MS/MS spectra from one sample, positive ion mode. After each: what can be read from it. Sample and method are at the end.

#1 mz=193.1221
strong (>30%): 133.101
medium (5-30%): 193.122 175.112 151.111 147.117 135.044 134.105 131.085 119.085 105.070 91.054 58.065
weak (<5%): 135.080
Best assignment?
The ion is C12H17O2+. Confidence 1.00. Elutes at 154 s.
Assigned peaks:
  193.122 precursor
  175.112 C12H15O+ loss of H2O
  151.111 C10H15O+ loss of C2H2O
  147.117 C11H15+ loss of CH2O2
  135.080 C9H11O+ loss of C3H6O
  135.044 C8H7O2+ loss of C4H10
  133.101 C10H13+ loss of C2H4O2
  131.085 C10H11+ loss of C2H6O2
  119.085 C9H11+ loss of C3H6O2
  105.070 C8H9+ loss of C4H8O2
  91.054 C7H7+

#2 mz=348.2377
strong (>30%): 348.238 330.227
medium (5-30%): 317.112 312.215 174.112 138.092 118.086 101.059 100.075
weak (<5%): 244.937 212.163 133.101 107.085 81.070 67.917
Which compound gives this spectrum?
Likely formula C17H33NO6 ([M+H]+, ion C17H34NO6+). Confidence 0.83. Elutes at 159 s.
Assigned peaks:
  348.238 precursor
  330.227 C17H32NO5+ loss of H2O
  174.112 C8H16NO3+
  138.092 C8H12NO+
  133.101 C10H13+
  118.086 C5H12NO2+
  107.085 C8H11+
  101.059 C5H9O2+
  100.075 C5H10NO+
  81.070 C6H9+

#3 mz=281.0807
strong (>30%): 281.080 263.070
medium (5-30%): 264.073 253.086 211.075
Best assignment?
The ion is C17H13O4+. Confidence 1.00. Elutes at 154 s.
Assigned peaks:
  281.080 precursor
  263.070 C17H11O3+ loss of H2O
  253.086 C16H13O3+ loss of CO
  211.075 C14H11O2+ loss of C3H2O2

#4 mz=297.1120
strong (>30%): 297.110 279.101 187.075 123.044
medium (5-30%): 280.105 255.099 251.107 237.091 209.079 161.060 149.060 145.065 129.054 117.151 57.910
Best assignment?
Unassigned. Elutes at 158 s.

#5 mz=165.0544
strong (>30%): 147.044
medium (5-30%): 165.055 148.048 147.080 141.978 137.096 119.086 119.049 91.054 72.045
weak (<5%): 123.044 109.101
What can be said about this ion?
The ion is C9H9O3+. Likely class: Cinnamic acids and derivatives. Confidence 1.00. Elutes at 153 s.
Assigned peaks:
  165.055 precursor
  147.044 C9H7O2+ loss of H2O
  123.044 C7H7O2+ loss of C2H2O
  119.049 C8H7O+ loss of CH2O2
  91.054 C7H7+ loss of C2H2O3

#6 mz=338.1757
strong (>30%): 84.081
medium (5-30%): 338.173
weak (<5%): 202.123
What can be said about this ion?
No confident match or formula. Elutes at 151 s.

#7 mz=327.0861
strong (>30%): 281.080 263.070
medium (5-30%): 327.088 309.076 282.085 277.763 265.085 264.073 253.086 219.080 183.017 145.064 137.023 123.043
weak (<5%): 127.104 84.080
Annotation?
Likely formula C18H14O6 ([M+H]+, ion C18H15O6+). Confidence 0.73. Elutes at 153 s.
Assigned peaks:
  327.088 precursor
  309.076 C18H13O5+ loss of H2O
  281.080 C17H13O4+ loss of CH2O2
  265.085 C17H13O3+ loss of CH2O3
  263.070 C17H11O3+ loss of CH2O2 + H2O
  253.086 C16H13O3+ loss of C2H2O3
  219.080 C16H11O+
  145.064 C10H9O+
  137.023 C7H5O3+
  123.043 C7H7O2+

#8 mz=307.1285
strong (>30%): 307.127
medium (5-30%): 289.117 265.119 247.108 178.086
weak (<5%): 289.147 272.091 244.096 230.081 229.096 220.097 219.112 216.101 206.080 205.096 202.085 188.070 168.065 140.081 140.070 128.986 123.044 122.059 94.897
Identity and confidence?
Likely formula C15H18N2O5 ([M+H]+, ion C15H19N2O5+). Confidence 0.89. Elutes at 162 s.
Assigned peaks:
  307.127 precursor
  289.117 C15H17N2O4+ loss of H2O
  272.091 C15H14NO4+ loss of H2O + NH3
  265.119 C13H17N2O4+ loss of C2H2O
  247.108 C13H15N2O3+ loss of C2H4O2
  244.096 C14H14NO3+ loss of CH5NO2
  230.081 C13H12NO3+ loss of C2H7NO2
  229.096 C13H13N2O2+ loss of C2H6O3
  220.097 C12H14NO3+ loss of C3H5NO2
  219.112 C12H15N2O2+ loss of C3H4O3
  216.101 C13H14NO2+ loss of C2H5NO3
  205.096 C11H13N2O2+
  202.085 C12H12NO2+
  188.070 C11H10NO2+
  178.086 C10H12NO2+
  168.065 C8H10NO3+
  140.070 C7H10NO2+
  123.044 C7H7O2+
  122.059 C7H8NO+

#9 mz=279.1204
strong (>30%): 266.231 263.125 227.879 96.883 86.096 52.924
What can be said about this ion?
Not annotated. Elutes at 150 s.

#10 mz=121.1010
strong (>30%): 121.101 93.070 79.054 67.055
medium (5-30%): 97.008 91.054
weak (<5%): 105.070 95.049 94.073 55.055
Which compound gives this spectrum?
The ion is C9H13+. Confidence 1.00. Elutes at 158 s.
Assigned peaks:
  121.101 precursor
  105.070 C8H9+ loss of CH4
  93.070 C7H9+ loss of C2H4
  91.054 C7H7+ loss of C2H6
  79.054 C6H7+ loss of C3H6
  67.055 C5H7+ loss of C4H6
  55.055 C4H7+ loss of C5H6

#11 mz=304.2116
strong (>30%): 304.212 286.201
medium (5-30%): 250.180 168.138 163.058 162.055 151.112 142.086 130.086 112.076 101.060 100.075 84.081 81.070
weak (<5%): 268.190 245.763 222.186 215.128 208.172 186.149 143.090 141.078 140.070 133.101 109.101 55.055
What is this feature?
Likely formula C15H29NO5 ([M+H]+, ion C15H30NO5+). Confidence 0.95. Elutes at 159 s.
Assigned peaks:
  304.212 precursor
  286.201 C15H28NO4+ loss of H2O
  268.190 C15H26NO3+ loss of 2 H2O
  250.180 C15H24NO2+ loss of 3 H2O
  222.186 C14H24NO+ loss of CH6O4
  215.128 C11H19O4+ loss of C4H11NO
  186.149 C10H20NO2+
  168.138 C10H18NO+
  151.112 C10H15O+
  142.086 C7H12NO2+
  140.070 C7H10NO2+
  133.101 C10H13+
  130.086 C6H12NO2+
  112.076 C6H10NO+
  109.101 C8H13+
  101.060 C5H9O2+
  100.075 C5H10NO+
  84.081 C5H10N+
  81.070 C6H9+
  55.055 C4H7+

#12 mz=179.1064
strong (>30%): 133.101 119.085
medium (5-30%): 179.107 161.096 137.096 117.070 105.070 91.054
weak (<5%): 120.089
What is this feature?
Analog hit: 3-hydroxy-4,6-nonadienoic acid | CCC=CC=CC(O)CC(=O)O | [M+H-H2O]+ | delta +26.0157 | +C2H2. That gives C11H15O2+. Likely change: C2H2 more (two carbons and a double bond). The link is tentative. Elutes at 161 s.
Assigned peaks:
  179.107 precursor
  161.096 C11H13O+ loss of H2O
  137.096 C9H13O+ loss of C2H2O
  133.101 C10H13+ loss of CH2O2
  119.085 C9H11+ loss of C2H4O2
  117.070 C9H9+ loss of C2H6O2
  105.070 C8H9+ loss of C3H6O2
  91.054 C7H7+ loss of C4H8O2

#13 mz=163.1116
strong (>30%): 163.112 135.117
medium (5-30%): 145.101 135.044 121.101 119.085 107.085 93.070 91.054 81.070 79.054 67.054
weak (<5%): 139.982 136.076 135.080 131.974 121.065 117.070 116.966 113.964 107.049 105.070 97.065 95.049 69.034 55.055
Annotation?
The ion is C11H15O+. Confidence 1.00. Elutes at 158 s.
Assigned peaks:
  163.112 precursor
  145.101 C11H13+ loss of H2O
  135.117 C10H15+ loss of CO
  135.080 C9H11O+ loss of C2H4
  121.101 C9H13+ loss of C2H2O
  121.065 C8H9O+ loss of C3H6
  119.085 C9H11+ loss of C2H4O
  117.070 C9H9+ loss of C2H6O
  107.085 C8H11+ loss of C3H4O
  107.049 C7H7O+ loss of C4H8
  105.070 C8H9+ loss of C3H6O
  97.065 C6H9O+ loss of C5H6
  95.049 C6H7O+ loss of C5H8
  93.070 C7H9+ loss of C4H6O
  91.054 C7H7+ loss of C4H8O
  81.070 C6H9+ loss of C5H6O
  79.054 C6H7+ loss of C5H8O
  69.034 C4H5O+ loss of C7H10
  67.054 C5H7+ loss of C6H8O
  55.055 C4H7+

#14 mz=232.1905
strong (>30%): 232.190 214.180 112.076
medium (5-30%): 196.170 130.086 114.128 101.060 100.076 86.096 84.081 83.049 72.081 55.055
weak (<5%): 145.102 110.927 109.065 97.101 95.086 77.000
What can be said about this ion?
Likely formula C12H25NO3 ([M+H]+, ion C12H26NO3+). Confidence 0.99. Elutes at 158 s.
Assigned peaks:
  232.190 precursor
  214.180 C12H24NO2+ loss of H2O
  196.170 C12H22NO+ loss of 2 H2O
  130.086 C6H12NO2+
  114.128 C7H16N+
  112.076 C6H10NO+
  109.065 C7H9O+
  101.060 C5H9O2+
  100.076 C5H10NO+
  97.101 C7H13+
  95.086 C7H11+
  86.096 C5H12N+
  84.081 C5H10N+
  83.049 C5H7O+
  72.081 C4H10N+
  55.055 C4H7+

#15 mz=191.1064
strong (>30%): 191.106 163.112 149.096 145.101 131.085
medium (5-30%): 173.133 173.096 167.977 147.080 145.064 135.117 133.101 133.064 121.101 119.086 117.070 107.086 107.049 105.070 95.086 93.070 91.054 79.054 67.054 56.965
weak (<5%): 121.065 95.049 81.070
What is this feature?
The ion is C12H15O2+. Confidence 1.00. Elutes at 157 s.
Assigned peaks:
  191.106 precursor
  173.096 C12H13O+ loss of H2O
  163.112 C11H15O+ loss of CO
  149.096 C10H13O+ loss of C2H2O
  147.080 C10H11O+ loss of C2H4O
  145.101 C11H13+ loss of CH2O2
  145.064 C10H9O+ loss of C2H6O
  135.117 C10H15+ loss of C2O2
  133.101 C10H13+ loss of C2H2O2
  133.064 C9H9O+ loss of C3H6O
  131.085 C10H11+ loss of C2H4O2
  121.101 C9H13+ loss of C3H2O2
  121.065 C8H9O+ loss of C4H6O
  119.086 C9H11+ loss of C3H4O2
  117.070 C9H9+ loss of C3H6O2
  107.086 C8H11+ loss of C4H4O2
  107.049 C7H7O+ loss of C5H8O
  105.070 C8H9+ loss of C4H6O2
  95.086 C7H11+ loss of C5H4O2
  95.049 C6H7O+ loss of C6H8O
  93.070 C7H9+ loss of C5H6O2
  91.054 C7H7+
  81.070 C6H9+
  79.054 C6H7+
  67.054 C5H7+

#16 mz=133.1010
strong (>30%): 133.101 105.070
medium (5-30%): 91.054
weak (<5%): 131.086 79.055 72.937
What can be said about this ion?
The ion is C10H13+. Confidence 1.00. Elutes at 155 s.
Assigned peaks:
  133.101 precursor
  105.070 C8H9+ loss of C2H4
  91.054 C7H7+ loss of C3H6
  79.055 C6H7+ loss of C4H6

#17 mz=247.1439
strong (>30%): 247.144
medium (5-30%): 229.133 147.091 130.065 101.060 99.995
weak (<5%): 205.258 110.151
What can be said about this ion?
The ion is C14H19N2O2+. Confidence 1.00. Elutes at 143 s.
Assigned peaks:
  247.144 precursor
  229.133 C14H17N2O+ loss of H2O
  147.091 C9H11N2+
  130.065 C9H8N+
  101.060 C5H9O2+

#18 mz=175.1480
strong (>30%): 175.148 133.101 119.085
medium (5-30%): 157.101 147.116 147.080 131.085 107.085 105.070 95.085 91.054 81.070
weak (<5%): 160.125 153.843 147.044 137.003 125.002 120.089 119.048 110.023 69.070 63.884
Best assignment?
The ion is C13H19+. Confidence 1.00. Elutes at 156 s.
Possible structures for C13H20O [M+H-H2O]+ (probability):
  2,5,5-trimethyl-1,3,6,7-tetrahydronaphthalen-2-ol, CC1(O)CC=C2C(=CCCC2(C)C)C1, p=12%
  CC1=CC2=CC(O)CC(C)(C)C2CC1 (in silico), p=3%
  none of these, p=85%
Assigned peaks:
  175.148 precursor
  147.116 C11H15+ loss of C2H4
  133.101 C10H13+ loss of C3H6
  131.085 C10H11+ loss of C3H8
  119.085 C9H11+ loss of C4H8
  107.085 C8H11+ loss of C5H8
  105.070 C8H9+ loss of C5H10
  95.085 C7H11+ loss of C6H8
  91.054 C7H7+ loss of C6H12
  81.070 C6H9+ loss of C7H10
  69.070 C5H9+

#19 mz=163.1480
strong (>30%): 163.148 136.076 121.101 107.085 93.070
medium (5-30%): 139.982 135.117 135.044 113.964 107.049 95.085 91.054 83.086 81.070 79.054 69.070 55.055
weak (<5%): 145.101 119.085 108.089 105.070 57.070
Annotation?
The ion is C12H19+. Confidence 1.00. Elutes at 168 s.
Assigned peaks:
  163.148 precursor
  135.117 C10H15+ loss of C2H4
  121.101 C9H13+ loss of C3H6
  119.085 C9H11+ loss of C3H8
  107.085 C8H11+ loss of C4H8
  105.070 C8H9+ loss of C4H10
  95.085 C7H11+ loss of C5H8
  93.070 C7H9+ loss of C5H10
  91.054 C7H7+ loss of C5H12
  83.086 C6H11+ loss of C6H8
  81.070 C6H9+ loss of C6H10
  79.054 C6H7+ loss of C6H12
  69.070 C5H9+ loss of C7H10
  57.070 C4H9+
  55.055 C4H7+

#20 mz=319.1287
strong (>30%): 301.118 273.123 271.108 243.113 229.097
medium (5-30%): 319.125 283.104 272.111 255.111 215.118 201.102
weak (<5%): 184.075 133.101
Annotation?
Likely formula C16H18N2O5 ([M+H]+, ion C16H19N2O5+). Confidence 0.81. Elutes at 163 s.
Assigned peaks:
  319.125 precursor
  301.118 C16H17N2O4+ loss of H2O
  273.123 C15H17N2O3+ loss of CH2O2
  271.108 C15H15N2O3+ loss of CH4O2
  243.113 C14H15N2O2+ loss of C2H4O3
  229.097 C13H13N2O2+ loss of C3H6O3
  215.118 C13H15N2O+
  201.102 C12H13N2O+
  133.101 C10H13+

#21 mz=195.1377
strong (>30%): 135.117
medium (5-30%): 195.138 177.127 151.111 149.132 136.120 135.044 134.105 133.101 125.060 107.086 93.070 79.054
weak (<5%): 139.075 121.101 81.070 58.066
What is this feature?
The ion is C12H19O2+. Confidence 1.00. Elutes at 159 s.
Assigned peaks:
  195.138 precursor
  177.127 C12H17O+ loss of H2O
  151.111 C10H15O+ loss of C2H4O
  149.132 C11H17+ loss of CH2O2
  139.075 C8H11O2+ loss of C4H8
  135.117 C10H15+ loss of C2H4O2
  133.101 C10H13+ loss of C2H6O2
  125.060 C7H9O2+ loss of C5H10
  121.101 C9H13+ loss of C3H6O2
  107.086 C8H11+ loss of C4H8O2
  93.070 C7H9+
  81.070 C6H9+
  79.054 C6H7+

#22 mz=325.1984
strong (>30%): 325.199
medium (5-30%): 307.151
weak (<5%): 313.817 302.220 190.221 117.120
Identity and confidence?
Unassigned. Elutes at 166 s.

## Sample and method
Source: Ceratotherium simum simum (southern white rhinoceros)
Acquired on: Q Exactive
Study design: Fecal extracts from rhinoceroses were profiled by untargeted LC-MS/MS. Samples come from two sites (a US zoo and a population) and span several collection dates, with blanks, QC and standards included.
Material: feces
Health: healthy
Sex: male
Extract: methanol-water (1:1)
Method: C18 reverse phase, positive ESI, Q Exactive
Data set: SD Zoo - Rhino fecal samples 2019
Repository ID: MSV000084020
